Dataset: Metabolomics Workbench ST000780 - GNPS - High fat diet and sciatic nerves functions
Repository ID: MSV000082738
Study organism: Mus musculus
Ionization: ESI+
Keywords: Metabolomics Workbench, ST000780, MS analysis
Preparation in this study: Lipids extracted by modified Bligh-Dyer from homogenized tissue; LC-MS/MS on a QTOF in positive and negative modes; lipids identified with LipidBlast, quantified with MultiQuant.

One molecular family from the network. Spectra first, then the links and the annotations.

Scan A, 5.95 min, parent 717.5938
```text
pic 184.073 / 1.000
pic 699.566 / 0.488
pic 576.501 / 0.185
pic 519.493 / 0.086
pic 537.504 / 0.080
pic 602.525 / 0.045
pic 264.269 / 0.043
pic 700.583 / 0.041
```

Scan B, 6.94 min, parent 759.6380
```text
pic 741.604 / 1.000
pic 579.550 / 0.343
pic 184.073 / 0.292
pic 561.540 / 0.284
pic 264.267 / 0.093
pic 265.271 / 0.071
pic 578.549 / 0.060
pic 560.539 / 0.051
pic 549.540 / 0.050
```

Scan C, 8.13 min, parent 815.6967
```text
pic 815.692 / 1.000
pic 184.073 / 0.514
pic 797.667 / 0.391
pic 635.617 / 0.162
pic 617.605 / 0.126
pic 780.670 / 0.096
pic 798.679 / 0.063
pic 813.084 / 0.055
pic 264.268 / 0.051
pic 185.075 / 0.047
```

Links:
B to C: +56.059, +C4H8
A to B: +42.044, +C3H6

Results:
B: [M+H]+ of SM 38:1;O2, C43H87N2O6P.
C: Lipid: SM 42:1;O2 (C47H95N2O6P, [M+H]+).
A: [M+H]+ of SM 35:1;O2, C40H81N2O6P. (p = 0.96)
